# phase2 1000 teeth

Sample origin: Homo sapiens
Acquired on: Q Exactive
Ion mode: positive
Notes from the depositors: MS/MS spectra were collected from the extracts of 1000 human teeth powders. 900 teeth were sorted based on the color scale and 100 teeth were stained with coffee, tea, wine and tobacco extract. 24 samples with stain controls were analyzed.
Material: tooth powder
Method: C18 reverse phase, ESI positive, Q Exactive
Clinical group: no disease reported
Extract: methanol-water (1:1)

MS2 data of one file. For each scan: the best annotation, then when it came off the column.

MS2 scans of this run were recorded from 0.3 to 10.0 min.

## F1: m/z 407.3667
407.3668 100% (C30H47+ (precursor)); 95.0854 59% (C7H11+); 81.0700 56% (C6H9+); 109.1011 52% (C8H13+); 121.1011 37% (C9H13+)
107.0854 35% (C8H11+); 135.1166 33% (C10H15+); 123.1167 30% (C9H15+); 147.1167 29% (C11H15+); 159.1167 27% (C12H15+)
149.1324 26% (C11H17+); 161.1324 22% (C12H17+); 119.0854 21% (C9H11+); 133.1010 21% (C10H13+); 93.0698 20% (C7H9+)
173.1323 20% (C13H17+); 175.1480 19% (C13H19+); 145.1012 18% (C11H13+); 189.1637 18% (C14H21+); 215.1794 17% (C16H23+)
137.1324 17% (C10H17+); 177.1636 16% (C13H21+); 201.1637 16% (C15H21+); 187.1480 16% (C14H19+); 229.1949 15% (C17H25+)
213.1636 15% (C16H21+); 105.0698 15% (C8H9+); 83.0856 13% (C6H11+)
What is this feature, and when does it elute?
Ion formula C30H47+; adduct and structure open. Estimated probability 0.97. tR 7.0 min.

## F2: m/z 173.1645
130.1588 100% (C8H20N+ (HNCO lost)); 173.1646 95% (C9H21N2O+ (precursor)); 117.1020 19% (C5H13N2O+ (C4H8 lost)); 156.1381 15% (C9H18NO+ (NH3 lost)); 100.0755 5% (C5H10NO+ (C4H11N lost))
Which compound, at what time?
Ion C9H21N2O+, likely [M+H]+ of C9H20N2O; structure open. Class: Organic carbonic acids and derivatives. Estimated probability 0.99. tR 3.3 min.
Possible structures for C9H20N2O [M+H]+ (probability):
  1,1-dibutylurea, CCCCN(CCCC)C(N)=O (0.46)
  none of these (0.54)

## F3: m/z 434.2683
434.2686 100% (C28H36NO3+ (precursor)); 284.1641 12% (C18H22NO2+); 392.2213 11% (C25H30NO3+ (C3H6 lost)); 174.0546 5% (C10H8NO2+); 146.0599 5% (C9H8NO+)
256.1691 4% (C17H22NO+); 158.0599 2% (C10H8NO+); 306.1479 2% (C20H20NO2+); 186.0911 2% (C12H12NO+); 175.0630 1%
200.0703 1% (C12H10NO2+); 81.0699 1% (C6H9+); 228.1741 1% (C16H22N+); 149.0964 1% (C10H13O+); 100.1120 1% (C6H14N+)
Annotation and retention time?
Best ion formula, uncertain: C28H36NO3+. Estimated probability 0.74. tR 5.1 min.

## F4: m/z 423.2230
120.0806 100% (C8H10N+); 207.1125 41% (C11H15N2O2+); 189.1230 32% (C8H17N2O3+); 235.1069 28% (C12H15N2O3+); 132.1018 27% (C6H14NO2+)
86.0964 24% (C5H12N+); 162.0911 18% (C10H12NO+); 143.1177 15% (C7H15N2O+); 276.1550 13% (C11H22N3O5+); 274.1177 12% (C14H16N3O3+)
217.0968 11% (C12H13N2O2+); 145.0605 10% (C5H9N2O3+); 110.0712 6% (C5H8N3+); 104.0527 5%; 405.2142 5% (C20H29N4O5+ (H2O lost))
286.1392 5% (C12H20N3O5+); 173.0918 4% (C7H13N2O3+); 117.0658 4%; 183.1493 4%; 213.1238 3%
292.1287 3%; 171.1125 3%; 159.0915 3%
What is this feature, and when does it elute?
Ion C20H31N4O6+, likely [M+H]+ of C20H30N4O6; structure open. Class: Polypeptides. Estimated probability 0.93. tR 2.1 min.

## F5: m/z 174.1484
174.1488 100% (C9H20NO2+ (precursor)); 118.0862 42% (C5H12NO2+ (C4H8 lost)); 132.0809 4%; 128.1068 3% (C7H14NO+ (C2H6O lost)); 86.0966 3% (C5H12N+ (C4H8O2 lost))
114.0554 3%; 162.2042 2%; 156.1008 2%; 119.0943 2%
Identity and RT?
Ion C9H20NO2+, likely [M+H]+ of C9H19NO2; structure open. Class: Carboxylic acids and derivatives. Estimated probability 0.97. tR 4.4 min.

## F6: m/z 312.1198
190.0838 100% (C9H13NNaO2+); 312.1201 84% (C16H19NNaO4+ (precursor)); 168.1019 47% (C9H14NO2+ (piece *C1CC2CCC(C1C(=O)O)N2C)); 124.1121 13% (C8H14N+); 146.0938 6% (C8H13NNa+)
86.0966 6% (C5H12N+)
What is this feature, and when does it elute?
Benzoylecgonine, CN1C2CCC1C(C(=O)O)C(OC(=O)c1ccccc1)C2; C16H19NO4, [M+Na]+. No standard was run. Class: Benzene and substituted derivatives. Estimated probability 0.93. tR 2.0 min.
Possible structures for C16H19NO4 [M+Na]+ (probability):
  Benzoylecgonine, CN1C2CCC1C(C(=O)O)C(OC(=O)c1ccccc1)C2 (0.93)
  none of these (0.07)

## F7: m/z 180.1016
180.1016 100% (C10H14NO2+ (precursor)); 138.0912 39% (C8H12NO+ (C2H2O lost)); 110.0599 24% (C6H8NO+ (C4H6O lost)); 163.1479 7%; 152.0704 6% (C8H10NO2+ (C2H4 lost))
162.0912 2% (C10H12NO+ (H2O lost)); 111.0440 1%
Identity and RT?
[M+H]+ of phenacetin (C10H13NO2); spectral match. CCOc1ccc(NC(C)=O)cc1 The spectrum does not separate it from propham (CC(C)OC(=O)Nc1ccccc1). Class: Benzene and substituted derivatives. tR 2.6 min.

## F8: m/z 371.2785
353.2686 100% (C21H37O4+ (H2O lost)); 153.1273 70% (C10H17O+); 279.2314 68% (C18H31O2+ (C3H8O3 lost)); 95.0855 46% (C7H11+); 81.0700 43% (C6H9+)
183.1378 42%; 135.1166 35% (C10H15+); 121.1011 33% (C9H13+); 109.1011 30% (C8H13+); 93.0698 30% (C7H9+)
251.2366 29%; 83.0856 28% (C6H11+); 107.0854 25% (C8H11+); 261.2208 23% (C18H29O+); 233.2262 17%
169.1586 14%; 243.2101 14%; 123.1167 14% (C9H15+); 149.1324 14% (C11H17+); 79.0544 13% (C6H7+)
97.1012 10% (C7H13+); 141.1274 10% (C9H17O+); 149.0960 8% (C10H13O+); 137.1324 8% (C10H17+); 97.0648 8% (C6H9O+)
163.1476 8% (C12H19+); 151.1479 8% (C11H19+); 111.0804 7% (C7H11O+)
What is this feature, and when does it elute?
Level 3: related to MG 18:2, with +O (+15.9949 Da). So [M+H]+ of C21H38O5. The link is tentative. tR 5.2 min.

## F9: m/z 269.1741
269.1742 100% (C15H25O4+ (precursor)); 81.0699 74% (C6H9+); 93.0698 62% (C7H9+); 149.1324 55% (C11H17+); 159.1167 50% (C12H15+)
107.0855 39% (C8H11+); 177.1275 29% (C12H17O+ (C3H8O3 lost)); 79.0544 24% (C6H7+); 95.0854 23% (C7H11+); 135.1167 22% (C10H15+)
121.1011 21% (C9H13+); 133.1009 20% (C10H13+); 83.0857 18% (C6H11+); 131.0851 17% (C10H11+); 91.0542 16% (C7H7+)
195.1379 15% (C12H19O2+ (C3H6O2 lost)); 97.0646 12% (C6H9O+); 117.0696 11% (C9H9+); 111.0805 11% (C7H11O+); 99.0803 10% (C6H11O+)
179.1431 10% (C12H19O+ (C3H6O3 lost)); 105.0697 9% (C8H9+); 161.1319 5% (C12H17+); 123.1166 4% (C9H15+); 83.0491 4% (C5H7O+)
251.0935 4%; 147.1180 4%; 237.0751 4%
Identity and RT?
Ion formula C15H25O4+; adduct and structure open. Estimated probability 1.00. tR 3.3 min.

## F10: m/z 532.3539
375.1718 100% (C21H28O4P+); 431.2343 44% (C25H36O4P+); 319.1091 38% (C17H20O4P+); 487.2967 29% (C29H44O4P+ (C2H7N lost)); 532.3560 27% (C31H51NO4P+ (precursor))
263.0466 16% (C13H12O4P+); 89.0597 3%; 435.3673 3%
What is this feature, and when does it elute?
Best formula C31H50NO4P as [M+H]+; not identified further. tR 6.1 min.

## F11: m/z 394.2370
394.2357 100% (C25H32NO3+ (precursor)); 146.0600 19% (C9H8NO+); 352.1905 16% (C22H26NO3+ (C3H6 lost)); 216.1382 12% (C14H18NO+); 244.1330 9% (C15H18NO2+)
132.0436 2% (C8H6NO+); 352.1498 1%; 188.1433 1%; 83.0853 1%; 134.0592 1%
175.0628 1%
Which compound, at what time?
Ion C25H32NO3+, likely [M+H]+ of C25H31NO3; structure open. Estimated probability 0.87. tR 4.6 min.
